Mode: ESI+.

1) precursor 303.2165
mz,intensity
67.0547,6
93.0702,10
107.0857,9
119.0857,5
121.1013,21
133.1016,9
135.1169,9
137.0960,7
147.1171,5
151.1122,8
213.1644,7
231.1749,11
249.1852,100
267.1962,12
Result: Likely formula C16H30O5 ([M+H]+, ion C16H31O5+). Class: Fatty Acyls. (p = 0.97). Retention 501 s.
Peak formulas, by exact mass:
- 267.1962 = C16H27O3+
- 249.1852 = C16H25O2+
- 231.1749 = C16H23O+
- 213.1644 = C16H21+
- 151.1122 = C10H15O+
- 147.1171 = C11H15+
- 137.0960 = C9H13O+
- 135.1169 = C10H15+
- 133.1016 = C10H13+
- 121.1013 = C9H13+
- 119.0857 = C9H11+
- 107.0857 = C8H11+
- 93.0702 = C7H9+
- 67.0547 = C5H7+

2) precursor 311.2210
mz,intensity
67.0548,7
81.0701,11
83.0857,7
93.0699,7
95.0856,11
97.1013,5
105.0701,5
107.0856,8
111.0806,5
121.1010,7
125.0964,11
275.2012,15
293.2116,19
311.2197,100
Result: C18H32O5, seen as [M+H-H2O]+: FA 18:2;O3. Compound class: fatty acid. Retention 509 s.
Peak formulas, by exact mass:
- 311.2197 = C18H31O4+ precursor
- 293.2116 = C18H29O3+
- 275.2012 = C18H27O2+
- 125.0964 = C8H13O+
- 121.1010 = C9H13+
- 111.0806 = C7H11O+
- 107.0856 = C8H11+
- 105.0701 = C8H9+
- 97.1013 = C7H13+
- 95.0856 = C7H11+
- 93.0699 = C7H9+
- 83.0857 = C6H11+
- 81.0701 = C6H9+
- 67.0548 = C5H7+

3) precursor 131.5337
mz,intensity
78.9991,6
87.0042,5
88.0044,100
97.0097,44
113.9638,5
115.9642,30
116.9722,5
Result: Unknown. Retention 523 s.

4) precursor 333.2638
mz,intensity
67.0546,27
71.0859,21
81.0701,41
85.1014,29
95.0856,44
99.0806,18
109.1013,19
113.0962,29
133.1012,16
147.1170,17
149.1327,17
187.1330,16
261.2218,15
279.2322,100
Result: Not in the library, but it fragments like FA 18:1;O2 offset by +18.0106 = +H2O. (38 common, 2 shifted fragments) That gives C18H37O5+. Most simply water added: a hydrated form, or a less dehydrated ion of the same compound, position undetermined. Retention 536 s.
Peak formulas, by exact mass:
- 279.2322 = C18H31O2+
- 261.2218 = C18H29O+
- 187.1330 = C10H19O3+
- 149.1327 = C11H17+
- 147.1170 = C11H15+
- 133.1012 = C10H13+
- 113.0962 = C7H13O+
- 109.1013 = C8H13+
- 99.0806 = C6H11O+
- 95.0856 = C7H11+
- 85.1014 = C6H13+
- 81.0701 = C6H9+
- 71.0859 = C5H11+
- 67.0546 = C5H7+

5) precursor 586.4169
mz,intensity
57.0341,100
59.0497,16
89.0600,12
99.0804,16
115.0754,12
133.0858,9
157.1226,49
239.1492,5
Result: Likely formula C28H56O11 ([M+NH4]+, ion C28H60NO11+). Class: Organooxygen compounds. (p = 0.98). Retention 538 s.
Peak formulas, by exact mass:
- 239.1492 = C10H23O6+
- 157.1226 = C9H17O2+
- 133.0858 = C6H13O3+
- 115.0754 = C6H11O2+
- 99.0804 = C6H11O+
- 89.0600 = C4H9O2+
- 59.0497 = C3H7O+
- 57.0341 = C3H5O+
Structure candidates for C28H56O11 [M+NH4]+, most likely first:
- C=CCOCC(C)OCC(C)OCC(C)OCC(C)OCC(C)OCCOCCOCCOCCOCCO (in silico), p=0.16
- not listed, p=0.84

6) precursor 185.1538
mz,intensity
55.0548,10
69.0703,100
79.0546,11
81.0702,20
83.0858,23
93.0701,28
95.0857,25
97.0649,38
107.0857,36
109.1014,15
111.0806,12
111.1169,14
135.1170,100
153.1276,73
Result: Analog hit: 10-Hydroxydecanoic acid | O=C(O)CCCCCCCCCO | [M+H-H2O]+ | delta +14.0157 | +CH2. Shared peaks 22, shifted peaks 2. Ion formula C11H21O2+. Probably one more CH2 (methylated form or homolog); the site is not known. Retention 539 s.
Peak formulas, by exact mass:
- 153.1276 = C10H17O+
- 135.1170 = C10H15+
- 111.1169 = C8H15+
- 111.0806 = C7H11O+
- 109.1014 = C8H13+
- 107.0857 = C8H11+
- 97.0649 = C6H9O+
- 95.0857 = C7H11+
- 93.0701 = C7H9+
- 83.0858 = C6H11+
- 81.0702 = C6H9+
- 79.0546 = C6H7+
- 69.0703 = C5H9+
- 55.0548 = C4H7+

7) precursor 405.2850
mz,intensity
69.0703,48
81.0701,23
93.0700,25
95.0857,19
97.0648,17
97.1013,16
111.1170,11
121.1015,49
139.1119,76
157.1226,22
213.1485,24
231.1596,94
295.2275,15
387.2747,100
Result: Likely formula C21H40O7 ([M+H]+, ion C21H41O7+). (p = 0.94). Retention 540 s.
Peak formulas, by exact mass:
- 387.2747 = C21H39O6+
- 295.2275 = C18H31O3+
- 231.1596 = C12H23O4+
- 213.1485 = C12H21O3+
- 157.1226 = C9H17O2+
- 139.1119 = C9H15O+
- 121.1015 = C9H13+
- 111.1170 = C8H15+
- 97.1013 = C7H13+
- 97.0648 = C6H9O+
- 95.0857 = C7H11+
- 93.0700 = C7H9+
- 81.0701 = C6H9+
- 69.0703 = C5H9+

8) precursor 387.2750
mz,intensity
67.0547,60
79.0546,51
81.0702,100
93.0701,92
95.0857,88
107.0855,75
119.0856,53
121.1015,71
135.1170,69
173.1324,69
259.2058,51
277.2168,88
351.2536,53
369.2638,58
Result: Likely formula C21H38O6 ([M+H]+, ion C21H39O6+). (p = 0.88). Retention 551 s.
Peak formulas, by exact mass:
- 369.2638 = C21H37O5+
- 351.2536 = C21H35O4+
- 277.2168 = C18H29O2+
- 259.2058 = C18H27O+
- 173.1324 = C13H17+
- 135.1170 = C10H15+
- 121.1015 = C9H13+
- 119.0856 = C9H11+
- 107.0855 = C8H11+
- 95.0857 = C7H11+
- 93.0701 = C7H9+
- 81.0702 = C6H9+
- 79.0546 = C6H7+
- 67.0547 = C5H7+

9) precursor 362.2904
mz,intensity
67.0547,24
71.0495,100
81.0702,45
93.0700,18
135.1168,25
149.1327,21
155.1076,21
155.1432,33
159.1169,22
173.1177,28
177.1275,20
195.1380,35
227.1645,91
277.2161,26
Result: Likely formula C19H36O5 ([M+NH4]+, ion C19H40NO5+). Class: Fatty Acyls. (p = 0.96). Retention 557 s.
Peak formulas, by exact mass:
- 277.2161 = C18H29O2+
- 195.1380 = C12H19O2+
- 177.1275 = C12H17O+
- 173.1177 = C9H17O3+
- 159.1169 = C12H15+
- 155.1432 = C10H19O+
- 155.1076 = C9H15O2+
- 149.1327 = C11H17+
- 135.1168 = C10H15+
- 93.0700 = C7H9+
- 81.0702 = C6H9+
- 71.0495 = C4H7O+
- 67.0547 = C5H7+

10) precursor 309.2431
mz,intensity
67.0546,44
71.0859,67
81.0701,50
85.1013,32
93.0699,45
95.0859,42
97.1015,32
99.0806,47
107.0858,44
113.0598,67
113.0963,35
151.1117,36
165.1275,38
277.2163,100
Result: The ion is C19H33O3+. (p = 1.00). Retention 573 s.
Peak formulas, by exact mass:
- 277.2163 = C18H29O2+
- 165.1275 = C11H17O+
- 151.1117 = C10H15O+
- 113.0963 = C7H13O+
- 113.0598 = C6H9O2+
- 107.0858 = C8H11+
- 99.0806 = C6H11O+
- 97.1015 = C7H13+
- 95.0859 = C7H11+
- 93.0699 = C7H9+
- 85.1013 = C6H13+
- 81.0701 = C6H9+
- 71.0859 = C5H11+
- 67.0546 = C5H7+

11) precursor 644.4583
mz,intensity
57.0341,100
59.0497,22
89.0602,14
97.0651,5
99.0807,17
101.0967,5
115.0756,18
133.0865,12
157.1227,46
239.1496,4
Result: Likely formula C31H62O12 ([M+NH4]+, ion C31H66NO12+). Class: Organooxygen compounds. (p = 0.91). Retention 575 s.
Peak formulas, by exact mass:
- 239.1496 = C10H23O6+
- 157.1227 = C9H17O2+
- 133.0865 = C6H13O3+
- 115.0756 = C6H11O2+
- 101.0967 = C6H13O+
- 99.0807 = C6H11O+
- 97.0651 = C6H9O+
- 89.0602 = C4H9O2+
- 59.0497 = C3H7O+
- 57.0341 = C3H5O+
Structure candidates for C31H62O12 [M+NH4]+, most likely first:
- C=CCOCC(C)OCC(C)OCC(C)OCC(C)OCC(C)OCC(C)OCCOCCOCCOCCOCCO (in silico), p=0.10
- not listed, p=0.90

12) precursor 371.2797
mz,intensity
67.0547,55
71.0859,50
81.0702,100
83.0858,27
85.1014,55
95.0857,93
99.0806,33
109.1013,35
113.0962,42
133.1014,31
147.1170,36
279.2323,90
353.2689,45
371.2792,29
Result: The ion is C21H39O5+. (p = 0.99). Retention 582 s.
Peak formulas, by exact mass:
- 371.2792 = C21H39O5+ precursor
- 353.2689 = C21H37O4+
- 279.2323 = C18H31O2+
- 147.1170 = C11H15+
- 133.1014 = C10H13+
- 113.0962 = C7H13O+
- 109.1013 = C8H13+
- 99.0806 = C6H11O+
- 95.0857 = C7H11+
- 85.1014 = C6H13+
- 83.0858 = C6H11+
- 81.0702 = C6H9+
- 71.0859 = C5H11+
- 67.0547 = C5H7+

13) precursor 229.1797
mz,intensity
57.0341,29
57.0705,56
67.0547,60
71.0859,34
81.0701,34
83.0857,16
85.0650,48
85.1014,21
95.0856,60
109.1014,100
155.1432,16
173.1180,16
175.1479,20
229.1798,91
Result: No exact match. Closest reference: MG 14:0 ([M+H-H2O]+ 285.2424), shifted by -56.0626 (-C4H8). (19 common, 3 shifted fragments) Ion formula C13H25O3+. The link is tentative. Retention 587 s.
Peak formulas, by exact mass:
- 229.1798 = C13H25O3+ precursor
- 155.1432 = C10H19O+
- 109.1014 = C8H13+
- 95.0856 = C7H11+
- 85.1014 = C6H13+
- 85.0650 = C5H9O+
- 83.0857 = C6H11+
- 81.0701 = C6H9+
- 71.0859 = C5H11+
- 67.0547 = C5H7+
- 57.0705 = C4H9+
- 57.0341 = C3H5O+

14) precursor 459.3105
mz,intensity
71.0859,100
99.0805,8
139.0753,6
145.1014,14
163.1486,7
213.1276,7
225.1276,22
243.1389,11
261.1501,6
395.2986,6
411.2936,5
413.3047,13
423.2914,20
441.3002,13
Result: The ion is C28H43O5+. (p = 0.99). Retention 600 s.
Peak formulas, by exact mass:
- 441.3002 = C28H41O4+
- 423.2914 = C28H39O3+
- 413.3047 = C27H41O3+
- 243.1389 = C16H19O2+
- 225.1276 = C16H17O+
- 213.1276 = C15H17O+
- 163.1486 = C12H19+
- 145.1014 = C11H13+
- 139.0753 = C8H11O2+
- 99.0805 = C6H11O+
- 71.0859 = C5H11+

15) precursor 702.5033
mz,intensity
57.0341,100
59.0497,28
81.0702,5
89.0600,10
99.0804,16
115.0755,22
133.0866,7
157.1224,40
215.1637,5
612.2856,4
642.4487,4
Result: Likely formula C34H68O13 ([M+NH4]+, ion C34H72NO13+). (p = 0.94). Retention 608 s.
Peak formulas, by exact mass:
- 215.1637 = C12H23O3+
- 157.1224 = C9H17O2+
- 133.0866 = C6H13O3+
- 115.0755 = C6H11O2+
- 99.0804 = C6H11O+
- 89.0600 = C4H9O2+
- 81.0702 = C6H9+
- 59.0497 = C3H7O+
- 57.0341 = C3H5O+

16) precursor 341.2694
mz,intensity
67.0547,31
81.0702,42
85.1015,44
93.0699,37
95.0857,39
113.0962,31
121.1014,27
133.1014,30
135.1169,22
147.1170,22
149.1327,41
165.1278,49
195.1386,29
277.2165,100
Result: Likely formula C20H36O4 ([M+H]+, ion C20H37O4+). (p = 0.79). Retention 609 s.
Peak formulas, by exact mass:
- 277.2165 = C18H29O2+
- 195.1386 = C12H19O2+
- 165.1278 = C11H17O+
- 149.1327 = C11H17+
- 147.1170 = C11H15+
- 135.1169 = C10H15+
- 133.1014 = C10H13+
- 121.1014 = C9H13+
- 113.0962 = C7H13O+
- 95.0857 = C7H11+
- 93.0699 = C7H9+
- 85.1015 = C6H13+
- 81.0702 = C6H9+
- 67.0547 = C5H7+

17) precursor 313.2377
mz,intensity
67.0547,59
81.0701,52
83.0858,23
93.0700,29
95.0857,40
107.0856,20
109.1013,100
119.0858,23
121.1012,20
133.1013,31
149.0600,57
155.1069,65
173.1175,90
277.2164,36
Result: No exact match. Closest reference: FA 18:1;O2 ([M+H-H2O]+ 297.2424), shifted by +15.9949 (+O). 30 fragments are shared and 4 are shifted. That gives C18H33O4+. The scaffold is a hypothesis. Retention 633 s.
Peak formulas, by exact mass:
- 277.2164 = C18H29O2+
- 155.1069 = C9H15O2+
- 133.1013 = C10H13+
- 121.1012 = C9H13+
- 119.0858 = C9H11+
- 109.1013 = C8H13+
- 107.0856 = C8H11+
- 95.0857 = C7H11+
- 93.0700 = C7H9+
- 83.0858 = C6H11+
- 81.0701 = C6H9+
- 67.0547 = C5H7+

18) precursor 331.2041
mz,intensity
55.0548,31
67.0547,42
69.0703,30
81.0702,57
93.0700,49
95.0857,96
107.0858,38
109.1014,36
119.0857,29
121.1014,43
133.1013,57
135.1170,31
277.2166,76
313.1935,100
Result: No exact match. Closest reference: FA 18:2;O ([M+H]+ 297.2424), shifted by +33.9610 (+Cl -H). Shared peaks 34, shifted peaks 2. That gives C18H31ClO3 ([M+H]+). Treat the relationship as a lead only. Retention 639 s.
Peak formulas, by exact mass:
- 313.1935 = C18H30ClO2+
- 135.1170 = C10H15+
- 133.1013 = C10H13+
- 121.1014 = C9H13+
- 119.0857 = C9H11+
- 109.1014 = C8H13+
- 107.0858 = C8H11+
- 95.0857 = C7H11+
- 93.0700 = C7H9+
- 81.0702 = C6H9+
- 69.0703 = C5H9+
- 67.0547 = C5H7+
- 55.0548 = C4H7+

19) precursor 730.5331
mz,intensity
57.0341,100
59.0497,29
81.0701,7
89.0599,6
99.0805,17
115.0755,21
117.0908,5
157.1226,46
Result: Likely formula C36H72O13 ([M+NH4]+, ion C36H76NO13+). (p = 0.91). Retention 648 s.
Peak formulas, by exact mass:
- 157.1226 = C9H17O2+
- 117.0908 = C6H13O2+
- 115.0755 = C6H11O2+
- 99.0805 = C6H11O+
- 89.0599 = C4H9O2+
- 81.0701 = C6H9+
- 59.0497 = C3H7O+
- 57.0341 = C3H5O+
Structure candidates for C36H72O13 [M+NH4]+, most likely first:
- CC(O)COC(C)COC(C)COC(C)COC(C)COC(C)COC(C)COC(C)COC(C)COC(C)COC(C)COCC1CO1 (in silico), p=0.05
- CC(CO)OCC(C)OCC(C)OCC(C)OCC(C)OCC(C)OCC(C)OCC(C)OCC(C)OCC(C)OCC(C)OCC1CO1 (in silico), p=0.04
- C=CCOCC(C)OCC(C)OCC(C)OCC(C)OCC(C)OCC(C)OCC(C)OCC(C)OCC(C)OCCOCCOCCO (in silico), p=0.03
- not listed, p=0.88

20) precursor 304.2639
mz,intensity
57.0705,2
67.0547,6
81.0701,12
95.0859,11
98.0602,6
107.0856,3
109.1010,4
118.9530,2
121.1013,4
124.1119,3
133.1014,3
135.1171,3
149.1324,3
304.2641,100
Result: Tentative composition C20H34NO+. (p = 0.78). Retention 655 s.
Peak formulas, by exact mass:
- 304.2641 = C20H34NO+ precursor
- 149.1324 = C11H17+
- 135.1171 = C10H15+
- 133.1014 = C10H13+
- 124.1119 = C8H14N+
- 121.1013 = C9H13+
- 109.1010 = C8H13+
- 107.0856 = C8H11+
- 98.0602 = C5H8NO+
- 95.0859 = C7H11+
- 81.0701 = C6H9+
- 67.0547 = C5H7+
- 57.0705 = C4H9+

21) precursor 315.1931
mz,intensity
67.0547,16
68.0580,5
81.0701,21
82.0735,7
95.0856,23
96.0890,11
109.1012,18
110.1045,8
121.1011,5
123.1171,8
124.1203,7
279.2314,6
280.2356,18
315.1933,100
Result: The ion is C18H28NaO3+. This ion alone may not settle the call. (p = 0.93). Retention 657 s.
Peak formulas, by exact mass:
- 315.1933 = C18H28NaO3+ precursor
- 123.1171 = C9H15+
- 121.1011 = C9H13+
- 109.1012 = C8H13+
- 95.0856 = C7H11+
- 81.0701 = C6H9+
- 67.0547 = C5H7+

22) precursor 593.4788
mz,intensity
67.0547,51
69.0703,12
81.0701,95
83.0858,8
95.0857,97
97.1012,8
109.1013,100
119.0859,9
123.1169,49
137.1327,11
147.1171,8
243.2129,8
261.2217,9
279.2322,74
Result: The ion is C36H65O6+. Class: Fatty Acyls. (p = 0.99). Retention 658 s.
Peak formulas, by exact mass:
- 279.2322 = C18H31O2+
- 261.2217 = C18H29O+
- 147.1171 = C11H15+
- 137.1327 = C10H17+
- 123.1169 = C9H15+
- 119.0859 = C9H11+
- 109.1013 = C8H13+
- 97.1012 = C7H13+
- 95.0857 = C7H11+
- 83.0858 = C6H11+
- 81.0701 = C6H9+
- 69.0703 = C5H9+
- 67.0547 = C5H7+

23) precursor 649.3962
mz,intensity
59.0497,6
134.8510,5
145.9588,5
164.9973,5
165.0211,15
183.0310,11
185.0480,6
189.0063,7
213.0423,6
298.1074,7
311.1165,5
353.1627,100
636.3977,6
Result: Unknown. Retention 658 s.

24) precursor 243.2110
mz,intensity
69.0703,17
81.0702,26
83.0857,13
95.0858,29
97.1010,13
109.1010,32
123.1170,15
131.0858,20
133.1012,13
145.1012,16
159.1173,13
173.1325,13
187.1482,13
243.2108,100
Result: Tentative composition C18H27+. (p = 0.88). Retention 658 s.
Peak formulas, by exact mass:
- 243.2108 = C18H27+ precursor
- 187.1482 = C14H19+
- 173.1325 = C13H17+
- 159.1173 = C12H15+
- 145.1012 = C11H13+
- 133.1012 = C10H13+
- 131.0858 = C10H11+
- 123.1170 = C9H15+
- 109.1010 = C8H13+
- 97.1010 = C7H13+
- 95.0858 = C7H11+
- 83.0857 = C6H11+
- 81.0702 = C6H9+
- 69.0703 = C5H9+

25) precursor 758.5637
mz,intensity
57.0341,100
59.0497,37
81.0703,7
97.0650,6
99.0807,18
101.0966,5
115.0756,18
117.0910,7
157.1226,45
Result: The ion is C38H80NO13+. (p = 0.91). Retention 675 s.
Peak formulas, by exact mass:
- 157.1226 = C9H17O2+
- 117.0910 = C6H13O2+
- 115.0756 = C6H11O2+
- 101.0966 = C6H13O+
- 99.0807 = C6H11O+
- 97.0650 = C6H9O+
- 81.0703 = C6H9+
- 59.0497 = C3H7O+
- 57.0341 = C3H5O+
Structure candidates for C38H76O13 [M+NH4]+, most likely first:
- C=CCOC(C)COC(C)COC(C)COC(C)COC(C)COC(C)COC(C)COC(C)COC(C)COC(C)COC(C)COCCO (in silico), p=0.14
- C=COCC(C)OCC(C)OCC(C)OCC(C)OCC(C)OCC(C)OCC(C)OCC(C)OCC(C)OCC(C)OCC(C)OCC(C)O (in silico), p=0.06
- CCC(C)C(=O)OC(C)COC(C)COC(C)COC(C)COC(C)COC(C)COC(C)COC(C)COC(C)COC(C)COC(C)CO, p=0.04
- not listed, p=0.76

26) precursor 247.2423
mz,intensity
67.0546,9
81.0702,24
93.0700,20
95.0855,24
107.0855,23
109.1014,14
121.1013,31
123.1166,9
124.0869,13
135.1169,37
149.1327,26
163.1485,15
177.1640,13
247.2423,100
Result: The ion is C18H31+. (p = 1.00). Retention 685 s.
Peak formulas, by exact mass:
- 247.2423 = C18H31+ precursor
- 177.1640 = C13H21+
- 163.1485 = C12H19+
- 149.1327 = C11H17+
- 135.1169 = C10H15+
- 123.1166 = C9H15+
- 121.1013 = C9H13+
- 109.1014 = C8H13+
- 107.0855 = C8H11+
- 95.0855 = C7H11+
- 93.0700 = C7H9+
- 81.0702 = C6H9+
- 67.0546 = C5H7+

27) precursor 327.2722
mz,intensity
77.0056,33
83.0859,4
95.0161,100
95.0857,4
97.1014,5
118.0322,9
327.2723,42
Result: Unknown. Retention 690 s.

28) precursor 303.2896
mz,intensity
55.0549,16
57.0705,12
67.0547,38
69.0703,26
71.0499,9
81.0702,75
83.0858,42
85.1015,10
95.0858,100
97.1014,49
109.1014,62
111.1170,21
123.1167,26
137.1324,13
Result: Likely formula C18H38O3 ([M+H]+, ion C18H39O3+). (p = 0.98). Retention 693 s.
Peak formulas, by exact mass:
- 137.1324 = C10H17+
- 123.1167 = C9H15+
- 111.1170 = C8H15+
- 109.1014 = C8H13+
- 97.1014 = C7H13+
- 95.0858 = C7H11+
- 85.1015 = C6H13+
- 83.0858 = C6H11+
- 81.0702 = C6H9+
- 71.0499 = C4H7O+
- 69.0703 = C5H9+
- 67.0547 = C5H7+
- 57.0705 = C4H9+
- 55.0549 = C4H7+
Structure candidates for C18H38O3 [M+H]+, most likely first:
- octadecane-1,4,18-triol, OCCCCCCCCCCCCCCC(O)CCCO, p=0.08
- octadecane-1,9,18-triol, OCCCCCCCCCC(O)CCCCCCCCO, p=0.03
- not listed, p=0.89

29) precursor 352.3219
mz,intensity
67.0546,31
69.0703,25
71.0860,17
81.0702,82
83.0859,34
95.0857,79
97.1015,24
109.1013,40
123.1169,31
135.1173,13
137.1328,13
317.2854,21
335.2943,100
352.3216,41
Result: Likely formula C22H38O2 ([M+NH4]+, ion C22H42NO2+). Class: Fatty Acyls. (p = 0.90). Retention 705 s.
Peak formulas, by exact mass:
- 352.3216 = C22H42NO2+ precursor
- 335.2943 = C22H39O2+
- 317.2854 = C22H37O+
- 137.1328 = C10H17+
- 135.1173 = C10H15+
- 123.1169 = C9H15+
- 109.1013 = C8H13+
- 97.1015 = C7H13+
- 95.0857 = C7H11+
- 83.0859 = C6H11+
- 81.0702 = C6H9+
- 71.0860 = C5H11+
- 69.0703 = C5H9+
- 67.0546 = C5H7+

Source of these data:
Mass spectrometer: Q Exactive
Extract: methanol-water 1:1
Material: Burger
Method: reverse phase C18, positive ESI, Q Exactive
Dataset: Burger ingredients common human diet
